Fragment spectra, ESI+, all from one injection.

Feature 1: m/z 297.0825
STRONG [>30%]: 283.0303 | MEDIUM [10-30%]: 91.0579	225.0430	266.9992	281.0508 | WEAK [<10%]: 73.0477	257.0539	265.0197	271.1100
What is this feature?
No confident match or formula. It comes off at 69 s.

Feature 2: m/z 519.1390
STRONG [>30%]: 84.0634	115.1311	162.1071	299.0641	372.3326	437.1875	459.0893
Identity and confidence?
Not annotated. It comes off at 55 s.

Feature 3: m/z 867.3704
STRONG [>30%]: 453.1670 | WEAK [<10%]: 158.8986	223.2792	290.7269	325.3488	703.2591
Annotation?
No annotation. It comes off at 48 s.

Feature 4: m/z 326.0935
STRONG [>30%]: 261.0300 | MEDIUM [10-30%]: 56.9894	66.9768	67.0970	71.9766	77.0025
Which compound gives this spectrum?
No confident match or formula. It comes off at 66 s.

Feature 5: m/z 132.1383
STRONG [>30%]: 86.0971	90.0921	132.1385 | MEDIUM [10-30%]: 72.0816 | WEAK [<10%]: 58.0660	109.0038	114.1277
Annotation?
Composition C7H18NO+; not identified further. Class: Organonitrogen compounds. Estimated probability 1.00. It comes off at 51 s.
Peaks: 132.1385: precursor; 114.1277: C7H16N+ (H2O lost); 90.0921: C4H12NO+ (C3H6 lost); 86.0971: C5H12N+ (C2H6O lost); 72.0816: C4H10N+ (C3H8O lost); 58.0660: C3H8N+ (C4H10O lost)

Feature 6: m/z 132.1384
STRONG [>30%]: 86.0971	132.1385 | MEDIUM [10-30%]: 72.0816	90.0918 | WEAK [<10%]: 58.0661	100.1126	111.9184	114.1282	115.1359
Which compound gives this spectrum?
Composition C7H18NO+; not identified further. Class: Organonitrogen compounds. Estimated probability 1.00. It comes off at 68 s.
Peaks: 132.1385: precursor; 114.1282: C7H16N+ (H2O lost); 100.1126: C6H14N+ (CH4O lost); 90.0918: C4H12NO+ (C3H6 lost); 86.0971: C5H12N+ (C2H6O lost); 72.0816: C4H10N+ (C3H8O lost); 58.0661: C3H8N+ (C4H10O lost)

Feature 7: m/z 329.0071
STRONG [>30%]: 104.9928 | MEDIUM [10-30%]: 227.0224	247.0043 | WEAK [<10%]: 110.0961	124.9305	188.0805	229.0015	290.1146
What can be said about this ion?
Unassigned. It comes off at 61 s.

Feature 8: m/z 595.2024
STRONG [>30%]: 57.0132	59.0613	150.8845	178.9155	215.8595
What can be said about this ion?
No annotation. It comes off at 65 s.

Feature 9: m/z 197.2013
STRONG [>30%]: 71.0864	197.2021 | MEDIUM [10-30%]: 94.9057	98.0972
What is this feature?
Composition C12H25N2+; not identified further. Estimated probability 0.96. It comes off at 58 s.
Peaks: 197.2021: precursor; 98.0972: C6H12N+ (C6H13N lost); 71.0864: C5H11+ (C7H14N2 lost)

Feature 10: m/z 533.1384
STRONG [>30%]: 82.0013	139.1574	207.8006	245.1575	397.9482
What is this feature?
Not annotated. It comes off at 77 s.

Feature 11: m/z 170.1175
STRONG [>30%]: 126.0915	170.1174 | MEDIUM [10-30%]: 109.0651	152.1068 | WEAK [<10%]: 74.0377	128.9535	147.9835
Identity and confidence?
Composition C9H16NO2+; not identified further. Estimated probability 0.99. It comes off at 47 s.
Peaks: 170.1174: precursor; 152.1068: C9H14NO+ (H2O lost); 126.0915: C7H12NO+ (C2H4O lost); 109.0651: C7H9O+ (C2H7NO lost)

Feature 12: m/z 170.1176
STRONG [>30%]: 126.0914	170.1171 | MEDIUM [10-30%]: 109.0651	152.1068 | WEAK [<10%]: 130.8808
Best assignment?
Composition C9H16NO2+; not identified further. Estimated probability 0.99. It comes off at 67 s.
Peaks: 170.1171: precursor; 152.1068: C9H14NO+ (H2O lost); 126.0914: C7H12NO+ (C2H4O lost); 109.0651: C7H9O+ (C2H7NO lost)

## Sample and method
Organism or sample type: Homo sapiens
Instrument: Thermo Scientific Q Exactive Orbitrap
Time: 1 month after transplantation
Material: cerebrospinal fluid
Treatment: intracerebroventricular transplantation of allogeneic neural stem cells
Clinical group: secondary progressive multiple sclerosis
Method: lipidomics positive mode
Sample: time group: FU1
Dataset: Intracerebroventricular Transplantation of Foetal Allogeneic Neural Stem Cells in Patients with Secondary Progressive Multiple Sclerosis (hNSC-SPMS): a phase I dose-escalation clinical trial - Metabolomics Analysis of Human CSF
